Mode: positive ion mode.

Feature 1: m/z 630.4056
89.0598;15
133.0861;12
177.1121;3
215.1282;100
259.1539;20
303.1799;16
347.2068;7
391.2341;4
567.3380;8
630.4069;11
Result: C29H60NO13+; most likely C29H56O13 as [M+NH4]+. No structure assigned. It comes off at 6.7 min.
Annotated peaks: m/z 630.4069 precursor; m/z 567.3380 C27H51O12+ loss of C2H9NO; m/z 303.1799 C15H27O6+; m/z 259.1539 C13H23O5+; m/z 215.1282 C11H19O4+; m/z 133.0861 C6H13O3+; m/z 89.0598 C4H9O2+

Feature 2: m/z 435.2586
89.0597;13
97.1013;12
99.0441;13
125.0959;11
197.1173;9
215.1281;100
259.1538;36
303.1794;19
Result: The ion is C21H39O9+. It comes off at 6.4 min.
Annotated peaks: m/z 303.1794 C15H27O6+; m/z 259.1538 C13H23O5+; m/z 215.1281 C11H19O4+; m/z 197.1173 C11H17O3+; m/z 125.0959 C8H13O+; m/z 99.0441 C5H7O2+; m/z 97.1013 C7H13+; m/z 89.0597 C4H9O2+

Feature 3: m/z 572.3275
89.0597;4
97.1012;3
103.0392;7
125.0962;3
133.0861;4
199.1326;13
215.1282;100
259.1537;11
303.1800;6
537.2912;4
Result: C25H50NO13+; most likely C25H46O13 as [M+NH4]+. No structure assigned. Likely class: Carboxylic acids and derivatives. It comes off at 6.8 min.
Annotated peaks: m/z 537.2912 C25H45O12+ loss of H2O + NH3; m/z 303.1800 C15H27O6+; m/z 259.1537 C13H23O5+; m/z 215.1282 C11H19O4+; m/z 199.1326 C11H19O3+; m/z 103.0392 C4H7O3+; m/z 89.0597 C4H9O2+
Ranked candidates for C25H46O13 [M+NH4]+: O=C(O)CCCCCCCC(=O)OCCOCCOCCOCCOCCOCCOCCOCC(=O)O (in silico), p=9%; O=COCOCCOCCOCCOCCOCCOCCOCCOC(=O)CCCCCCCC(=O)O (in silico), p=3%; other, p=88%

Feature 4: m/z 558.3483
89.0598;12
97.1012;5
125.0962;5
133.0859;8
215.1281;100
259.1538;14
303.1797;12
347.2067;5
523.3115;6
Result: C25H52NO12+; most likely C25H48O12 as [M+NH4]+. No structure assigned. It comes off at 6.6 min.
Annotated peaks: m/z 523.3115 C25H47O11+ loss of H2O + NH3; m/z 303.1797 C15H27O6+; m/z 259.1538 C13H23O5+; m/z 215.1281 C11H19O4+; m/z 133.0859 C6H13O3+; m/z 125.0962 C8H13O+; m/z 97.1012 C7H13+; m/z 89.0598 C4H9O2+
Ranked candidates for C25H48O12 [M+NH4]+: O=C(O)CCCCCCCC(=O)OCCOCCOCCOCCOCCOCCOCCOCCO (in silico), p=13%; O=C(CCCCCCCC(=O)OCCOCCOCCOCCO)OCCOCCOCCOCCO (in silico), p=9%; other, p=78%

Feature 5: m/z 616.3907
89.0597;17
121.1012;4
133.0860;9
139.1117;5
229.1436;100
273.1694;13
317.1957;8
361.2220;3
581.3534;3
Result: C28H58NO13+; most likely C28H54O13 as [M+NH4]+. No structure assigned. It comes off at 7.3 min.
Annotated peaks: m/z 317.1957 C16H29O6+; m/z 273.1694 C14H25O5+; m/z 229.1436 C12H21O4+; m/z 139.1117 C9H15O+; m/z 133.0860 C6H13O3+; m/z 121.1012 C9H13+; m/z 89.0597 C4H9O2+
Ranked candidates for C28H54O13 [M+NH4]+: O=C(CCCCCCCCC(=O)OCCOCCOCCOCCOCCO)OCCOCCOCCOCCO (in silico), p=9%; O=C(O)CCCCCCCCC(=O)OCCOCCOCCOCCOCCOCCOCCOCCOCCO (in silico), p=7%; other, p=84%

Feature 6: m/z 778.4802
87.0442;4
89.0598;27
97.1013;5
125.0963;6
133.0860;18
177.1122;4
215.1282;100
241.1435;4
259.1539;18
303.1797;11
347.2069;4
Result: C35H72NO17+; most likely C35H68O17 as [M+NH4]+. No structure assigned. It comes off at 7.0 min.
Annotated peaks: m/z 303.1797 C15H27O6+; m/z 259.1539 C13H23O5+; m/z 215.1282 C11H19O4+; m/z 177.1122 C8H17O4+; m/z 133.0860 C6H13O3+; m/z 125.0963 C8H13O+; m/z 97.1013 C7H13+; m/z 89.0598 C4H9O2+; m/z 87.0442 C4H7O2+
Ranked candidates for C35H68O17 [M+NH4]+: O=C(O)CCCCCCCC(=O)OCCOCCOCCOCCOCCOCCOCCOCCOCCOCCOCCOCCOCCO (in silico), p=22%; other, p=78%

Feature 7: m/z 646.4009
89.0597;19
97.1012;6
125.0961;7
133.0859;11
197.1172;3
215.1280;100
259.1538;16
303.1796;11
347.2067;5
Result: C29H60NO14+; most likely C29H56O14 as [M+NH4]+. No structure assigned. It comes off at 6.8 min.
Annotated peaks: m/z 347.2067 C17H31O7+; m/z 303.1796 C15H27O6+; m/z 259.1538 C13H23O5+; m/z 215.1280 C11H19O4+; m/z 133.0859 C6H13O3+; m/z 125.0961 C8H13O+; m/z 97.1012 C7H13+; m/z 89.0597 C4H9O2+
Ranked candidates for C29H56O14 [M+NH4]+: O=C(O)CCCCCCCC(=O)OCCOCCOCCOCCOCCOCCOCCOCCOCCOCCO (in silico), p=16%; other, p=84%

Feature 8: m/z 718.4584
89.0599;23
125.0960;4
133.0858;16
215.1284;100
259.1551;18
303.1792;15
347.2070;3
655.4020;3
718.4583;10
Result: C33H68NO15+; most likely C33H64O15 as [M+NH4]+. No structure assigned. It comes off at 6.9 min.
Annotated peaks: m/z 718.4583 precursor; m/z 303.1792 C15H27O6+; m/z 259.1551 C13H23O5+; m/z 215.1284 C11H19O4+; m/z 133.0858 C6H13O3+; m/z 125.0960 C8H13O+; m/z 89.0599 C4H9O2+

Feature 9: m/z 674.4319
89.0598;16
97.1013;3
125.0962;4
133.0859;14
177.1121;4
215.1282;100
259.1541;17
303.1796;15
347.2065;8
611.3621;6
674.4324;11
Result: C31H64NO14+; most likely C31H60O14 as [M+NH4]+. No structure assigned. It comes off at 6.8 min.
Annotated peaks: m/z 674.4324 precursor; m/z 611.3621 C29H55O13+ loss of C2H9NO; m/z 347.2065 C17H31O7+; m/z 303.1796 C15H27O6+; m/z 259.1541 C13H23O5+; m/z 215.1282 C11H19O4+; m/z 133.0859 C6H13O3+; m/z 89.0598 C4H9O2+

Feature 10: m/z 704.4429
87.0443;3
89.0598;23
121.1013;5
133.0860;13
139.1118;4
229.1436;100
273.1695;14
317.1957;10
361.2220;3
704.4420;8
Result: C32H66NO15+; most likely C32H62O15 as [M+NH4]+. No structure assigned. It comes off at 7.4 min.
Annotated peaks: m/z 704.4420 precursor; m/z 317.1957 C16H29O6+; m/z 273.1695 C14H25O5+; m/z 229.1436 C12H21O4+; m/z 139.1118 C9H15O+; m/z 133.0860 C6H13O3+; m/z 121.1013 C9H13+; m/z 89.0598 C4H9O2+
Ranked candidates for C32H62O15 [M+NH4]+: O=C(O)CCCCCCCCC(=O)OCCOCCOCCOCCOCCOCCOCCOCCOCCOCCOCCO (in silico), p=12%; O=C(CCCCCCCCC(=O)OCCOCCOCCOCCOCCOCCO)OCCOCCOCCOCCOCCO (in silico), p=4%; other, p=84%

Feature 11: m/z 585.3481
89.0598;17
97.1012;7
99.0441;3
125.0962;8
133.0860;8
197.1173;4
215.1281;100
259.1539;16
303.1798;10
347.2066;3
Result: C27H53O13+; most likely C27H52O13 as [M+H]+. No structure assigned. It comes off at 6.7 min.
Annotated peaks: m/z 303.1798 C15H27O6+; m/z 259.1539 C13H23O5+; m/z 215.1281 C11H19O4+; m/z 133.0860 C6H13O3+; m/z 125.0962 C8H13O+; m/z 97.1012 C7H13+; m/z 89.0598 C4H9O2+
Ranked candidates for C27H52O13 [M+H]+: O=C(O)CCCCCCCC(=O)OCCOCCOCCOCCOCCOCCOCCOCCOCCO (in silico), p=9%; O=C(CCCCCCCC(=O)OCCOCCOCCOCCOCCO)OCCOCCOCCOCCO (in silico), p=8%; other, p=83%

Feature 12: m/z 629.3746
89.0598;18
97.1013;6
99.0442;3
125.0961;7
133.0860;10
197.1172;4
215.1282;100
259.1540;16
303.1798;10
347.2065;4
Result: C29H57O14+; most likely C29H56O14 as [M+H]+. No structure assigned. It comes off at 6.8 min.
Annotated peaks: m/z 303.1798 C15H27O6+; m/z 259.1540 C13H23O5+; m/z 215.1282 C11H19O4+; m/z 133.0860 C6H13O3+; m/z 125.0961 C8H13O+; m/z 97.1013 C7H13+; m/z 89.0598 C4H9O2+
Ranked candidates for C29H56O14 [M+H]+: O=C(O)CCCCCCCC(=O)OCCOCCOCCOCCOCCOCCOCCOCCOCCOCCO (in silico), p=14%; O=C(CCCCCCCC(=O)OCCOCCOCCOCCOCCO)OCCOCCOCCOCCOCCO (in silico), p=3%; O=C(CCCCCCCC(=O)OCCOCCOCCOCCOCCOCCO)OCCOCCOCCOCCO (in silico), p=3%; other, p=80%

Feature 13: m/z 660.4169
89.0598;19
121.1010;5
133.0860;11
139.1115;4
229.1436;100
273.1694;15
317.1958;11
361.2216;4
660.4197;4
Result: C30H62NO14+; most likely C30H58O14 as [M+NH4]+. No structure assigned. It comes off at 7.3 min.
Annotated peaks: m/z 660.4197 precursor; m/z 317.1958 C16H29O6+; m/z 273.1694 C14H25O5+; m/z 229.1436 C12H21O4+; m/z 139.1115 C9H15O+; m/z 133.0860 C6H13O3+; m/z 121.1010 C9H13+; m/z 89.0598 C4H9O2+
Ranked candidates for C30H58O14 [M+NH4]+: O=C(CCCCCCCCC(=O)OCCOCCOCCOCCOCCO)OCCOCCOCCOCCOCCO (in silico), p=11%; O=C(O)CCCCCCCCC(=O)OCCOCCOCCOCCOCCOCCOCCOCCOCCOCCO (in silico), p=5%; other, p=84%

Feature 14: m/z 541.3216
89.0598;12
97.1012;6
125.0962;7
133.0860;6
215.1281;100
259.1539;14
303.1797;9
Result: C25H49O12+; most likely C25H48O12 as [M+H]+. No structure assigned. It comes off at 6.6 min.
Annotated peaks: m/z 303.1797 C15H27O6+; m/z 259.1539 C13H23O5+; m/z 215.1281 C11H19O4+; m/z 133.0860 C6H13O3+; m/z 125.0962 C8H13O+; m/z 97.1012 C7H13+; m/z 89.0598 C4H9O2+
Ranked candidates for C25H48O12 [M+H]+: O=C(CCCCCCCC(=O)OCCOCCOCCOCCO)OCCOCCOCCOCCO (in silico), p=9%; O=C(O)CCCCCCCC(=O)OCCOCCOCCOCCOCCOCCOCCOCCO (in silico), p=7%; other, p=84%

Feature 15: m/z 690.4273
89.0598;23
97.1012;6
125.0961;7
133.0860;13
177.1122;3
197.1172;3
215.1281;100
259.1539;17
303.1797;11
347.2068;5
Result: C31H64NO15+; most likely C31H60O15 as [M+NH4]+. No structure assigned. It comes off at 6.8 min.
Annotated peaks: m/z 347.2068 C17H31O7+; m/z 303.1797 C15H27O6+; m/z 259.1539 C13H23O5+; m/z 215.1281 C11H19O4+; m/z 133.0860 C6H13O3+; m/z 125.0961 C8H13O+; m/z 97.1012 C7H13+; m/z 89.0598 C4H9O2+
Ranked candidates for C31H60O15 [M+NH4]+: O=C(O)CCCCCCCC(=O)OCCOCCOCCOCCOCCOCCOCCOCCOCCOCCOCCO (in silico), p=20%; other, p=80%

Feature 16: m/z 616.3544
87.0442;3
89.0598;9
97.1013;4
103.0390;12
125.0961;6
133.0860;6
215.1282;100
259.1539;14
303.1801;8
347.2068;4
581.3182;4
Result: C27H54NO14+; most likely C27H50O14 as [M+NH4]+. No structure assigned. Likely class: Carboxylic acids and derivatives. It comes off at 6.8 min.
Annotated peaks: m/z 303.1801 C15H27O6+; m/z 259.1539 C13H23O5+; m/z 215.1282 C11H19O4+; m/z 133.0860 C6H13O3+; m/z 125.0961 C8H13O+; m/z 103.0390 C4H7O3+; m/z 97.1013 C7H13+; m/z 89.0598 C4H9O2+

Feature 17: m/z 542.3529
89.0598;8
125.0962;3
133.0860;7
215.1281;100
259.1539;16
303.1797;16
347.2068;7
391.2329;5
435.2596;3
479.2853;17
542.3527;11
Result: C25H52NO11+; most likely C25H48O11 as [M+NH4]+. No structure assigned. It comes off at 6.5 min.
Annotated peaks: m/z 542.3527 precursor; m/z 479.2853 C23H43O10+ loss of C2H9NO; m/z 259.1539 C13H23O5+; m/z 215.1281 C11H19O4+; m/z 133.0860 C6H13O3+; m/z 89.0598 C4H9O2+

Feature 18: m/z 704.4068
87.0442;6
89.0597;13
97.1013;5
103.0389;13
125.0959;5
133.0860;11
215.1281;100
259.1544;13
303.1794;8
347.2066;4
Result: C31H62NO16+; most likely C31H58O16 as [M+NH4]+. No structure assigned. Likely class: Carboxylic acids and derivatives. It comes off at 7.0 min.
Annotated peaks: m/z 303.1794 C15H27O6+; m/z 259.1544 C13H23O5+; m/z 215.1281 C11H19O4+; m/z 133.0860 C6H13O3+; m/z 125.0959 C8H13O+; m/z 103.0389 C4H7O3+; m/z 97.1013 C7H13+; m/z 89.0597 C4H9O2+; m/z 87.0442 C4H7O2+
Ranked candidates for C31H58O16 [M+NH4]+: O=C(O)CCCCCCCC(=O)OCCOCCOCCOCCOCCOCCOCCOCCOCCOCCOCC(=O)O (in silico), p=22%; other, p=78%

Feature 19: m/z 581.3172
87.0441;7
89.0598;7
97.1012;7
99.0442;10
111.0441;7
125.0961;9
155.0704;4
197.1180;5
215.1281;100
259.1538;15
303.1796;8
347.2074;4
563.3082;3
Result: Ion formula probably C27H49O13+. Another ion of the same compound would help confirm this. It comes off at 6.6 min.
Annotated peaks: m/z 303.1796 C15H27O6+; m/z 259.1538 C13H23O5+; m/z 215.1281 C11H19O4+; m/z 197.1180 C11H17O3+; m/z 125.0961 C8H13O+; m/z 111.0441 C6H7O2+; m/z 99.0442 C5H7O2+; m/z 97.1012 C7H13+; m/z 89.0598 C4H9O2+; m/z 87.0441 C4H7O2+

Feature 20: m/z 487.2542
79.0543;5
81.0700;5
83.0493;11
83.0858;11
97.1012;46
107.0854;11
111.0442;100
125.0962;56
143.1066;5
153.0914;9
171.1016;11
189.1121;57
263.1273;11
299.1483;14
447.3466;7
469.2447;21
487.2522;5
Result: Ion formula probably C24H39O10+. It comes off at 7.6 min.
Annotated peaks: m/z 487.2522 precursor; m/z 469.2447 C24H37O9+ loss of H2O; m/z 299.1483 C15H23O6+; m/z 263.1273 C15H19O4+; m/z 189.1121 C9H17O4+; m/z 171.1016 C9H15O3+; m/z 153.0914 C9H13O2+; m/z 143.1066 C8H15O2+; m/z 125.0962 C8H13O+; m/z 111.0442 C6H7O2+; m/z 107.0854 C8H11+; m/z 97.1012 C7H13+; m/z 83.0858 C6H11+; m/z 83.0493 C5H7O+; m/z 81.0700 C6H9+; m/z 79.0543 C6H7+

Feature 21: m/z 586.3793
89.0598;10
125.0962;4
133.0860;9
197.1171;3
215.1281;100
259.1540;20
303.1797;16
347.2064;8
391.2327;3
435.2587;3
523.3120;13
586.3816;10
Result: C27H56NO12+; most likely C27H52O12 as [M+NH4]+. No structure assigned. It comes off at 6.6 min.
Annotated peaks: m/z 586.3816 precursor; m/z 523.3120 C25H47O11+ loss of C2H9NO; m/z 303.1797 C15H27O6+; m/z 259.1540 C13H23O5+; m/z 215.1281 C11H19O4+; m/z 133.0860 C6H13O3+; m/z 125.0962 C8H13O+; m/z 89.0598 C4H9O2+

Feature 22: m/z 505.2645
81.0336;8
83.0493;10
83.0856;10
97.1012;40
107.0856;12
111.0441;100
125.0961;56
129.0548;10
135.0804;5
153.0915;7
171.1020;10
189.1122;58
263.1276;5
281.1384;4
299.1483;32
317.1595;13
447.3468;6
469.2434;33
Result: The ion is C24H41O11+. It comes off at 7.4 min.
Annotated peaks: m/z 469.2434 C24H37O9+ loss of 2 H2O; m/z 317.1595 C15H25O7+; m/z 299.1483 C15H23O6+; m/z 263.1276 C15H19O4+; m/z 189.1122 C9H17O4+; m/z 171.1020 C9H15O3+; m/z 153.0915 C9H13O2+; m/z 135.0804 C9H11O+; m/z 129.0548 C6H9O3+; m/z 125.0961 C8H13O+; m/z 111.0441 C6H7O2+; m/z 107.0856 C8H11+; m/z 97.1012 C7H13+; m/z 83.0856 C6H11+; m/z 83.0493 C5H7O+; m/z 81.0336 C5H5O+

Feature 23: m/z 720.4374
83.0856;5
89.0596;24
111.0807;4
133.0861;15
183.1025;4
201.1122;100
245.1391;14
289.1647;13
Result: C32H66NO16+; most likely C32H62O16 as [M+NH4]+. No structure assigned. It comes off at 6.4 min.
Annotated peaks: m/z 289.1647 C14H25O6+; m/z 245.1391 C12H21O5+; m/z 201.1122 C10H17O4+; m/z 183.1025 C10H15O3+; m/z 133.0861 C6H13O3+; m/z 89.0596 C4H9O2+; m/z 83.0856 C6H11+
Ranked candidates for C32H62O16 [M+NH4]+: O=C(CCCCCCC(=O)OCCOCCOCCOCCOCCOCCO)OCCOCCOCCOCCOCCOCCO (in silico), p=8%; O=C(O)CCCCCCC(=O)OCCOCCOCCOCCOCCOCCOCCOCCOCCOCCOCCOCCO (in silico), p=8%; other, p=84%

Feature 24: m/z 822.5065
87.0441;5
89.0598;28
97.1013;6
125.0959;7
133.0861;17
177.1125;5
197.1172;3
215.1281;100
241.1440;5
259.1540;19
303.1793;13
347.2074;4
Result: C37H76NO18+; most likely C37H72O18 as [M+NH4]+. No structure assigned. It comes off at 7.0 min.
Annotated peaks: m/z 303.1793 C15H27O6+; m/z 259.1540 C13H23O5+; m/z 241.1440 C13H21O4+; m/z 215.1281 C11H19O4+; m/z 177.1125 C8H17O4+; m/z 133.0861 C6H13O3+; m/z 125.0959 C8H13O+; m/z 97.1013 C7H13+; m/z 89.0598 C4H9O2+; m/z 87.0441 C4H7O2+
Ranked candidates for C37H72O18 [M+NH4]+: O=C(O)CCCCCCCC(=O)OCCOCCOCCOCCOCCOCCOCCOCCOCCOCCOCCOCCOCCOCCO (in silico), p=17%; other, p=83%

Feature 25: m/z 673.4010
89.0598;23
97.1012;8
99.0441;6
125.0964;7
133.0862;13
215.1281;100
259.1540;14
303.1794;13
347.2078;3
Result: The ion is C31H61O15+. It comes off at 6.9 min.
Annotated peaks: m/z 303.1794 C15H27O6+; m/z 259.1540 C13H23O5+; m/z 215.1281 C11H19O4+; m/z 133.0862 C6H13O3+; m/z 125.0964 C8H13O+; m/z 99.0441 C5H7O2+; m/z 97.1012 C7H13+; m/z 89.0598 C4H9O2+

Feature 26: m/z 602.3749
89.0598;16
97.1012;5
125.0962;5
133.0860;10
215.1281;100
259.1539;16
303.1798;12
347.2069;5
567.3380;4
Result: C27H56NO13+; most likely C27H52O13 as [M+NH4]+. No structure assigned. It comes off at 6.7 min.
Annotated peaks: m/z 303.1798 C15H27O6+; m/z 259.1539 C13H23O5+; m/z 215.1281 C11H19O4+; m/z 133.0860 C6H13O3+; m/z 125.0962 C8H13O+; m/z 97.1012 C7H13+; m/z 89.0598 C4H9O2+
Ranked candidates for C27H52O13 [M+NH4]+: O=C(O)CCCCCCCC(=O)OCCOCCOCCOCCOCCOCCOCCOCCOCCO (in silico), p=15%; O=C(CCCCCCCC(=O)OCCOCCOCCOCCOCCO)OCCOCCOCCOCCO (in silico), p=7%; other, p=78%

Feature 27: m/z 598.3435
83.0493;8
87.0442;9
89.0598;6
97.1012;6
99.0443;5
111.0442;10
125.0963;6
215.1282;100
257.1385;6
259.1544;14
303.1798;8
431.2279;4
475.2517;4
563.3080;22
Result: C27H52NO13+; most likely C27H48O13 as [M+NH4]+. No structure assigned. It comes off at 6.8 min.
Annotated peaks: m/z 563.3080 C27H47O12+ loss of H2O + NH3; m/z 303.1798 C15H27O6+; m/z 259.1544 C13H23O5+; m/z 257.1385 C13H21O5+; m/z 215.1282 C11H19O4+; m/z 125.0963 C8H13O+; m/z 111.0442 C6H7O2+; m/z 99.0443 C5H7O2+; m/z 97.1012 C7H13+; m/z 89.0598 C4H9O2+; m/z 87.0442 C4H7O2+; m/z 83.0493 C5H7O+

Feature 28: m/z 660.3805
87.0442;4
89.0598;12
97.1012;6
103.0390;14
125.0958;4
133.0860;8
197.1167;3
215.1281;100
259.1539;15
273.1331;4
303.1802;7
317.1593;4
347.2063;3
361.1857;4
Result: C29H58NO15+; most likely C29H54O15 as [M+NH4]+. No structure assigned. Likely class: Carboxylic acids and derivatives. It comes off at 6.9 min.
Annotated peaks: m/z 317.1593 C15H25O7+; m/z 303.1802 C15H27O6+; m/z 259.1539 C13H23O5+; m/z 215.1281 C11H19O4+; m/z 133.0860 C6H13O3+; m/z 125.0958 C8H13O+; m/z 103.0390 C4H7O3+; m/z 97.1012 C7H13+; m/z 89.0598 C4H9O2+
Ranked candidates for C29H54O15 [M+NH4]+: O=C(O)CCCCCCCC(=O)OCCOCCOCCOCCOCCOCCOCCOCCOCCOCC(=O)O (in silico), p=22%; other, p=78%

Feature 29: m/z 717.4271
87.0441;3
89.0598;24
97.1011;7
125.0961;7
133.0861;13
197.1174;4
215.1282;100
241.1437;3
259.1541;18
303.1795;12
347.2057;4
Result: The ion is C33H65O16+. It comes off at 6.9 min.
Annotated peaks: m/z 303.1795 C15H27O6+; m/z 259.1541 C13H23O5+; m/z 215.1282 C11H19O4+; m/z 133.0861 C6H13O3+; m/z 125.0961 C8H13O+; m/z 97.1011 C7H13+; m/z 89.0598 C4H9O2+

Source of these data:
Source given for the study: environmental samples
Acquired on: Q Exactive
Preparation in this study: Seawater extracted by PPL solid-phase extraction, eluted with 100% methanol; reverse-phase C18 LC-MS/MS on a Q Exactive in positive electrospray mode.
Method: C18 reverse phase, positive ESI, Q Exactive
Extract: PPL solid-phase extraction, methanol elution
Material: seawater dissolved organic matter
Data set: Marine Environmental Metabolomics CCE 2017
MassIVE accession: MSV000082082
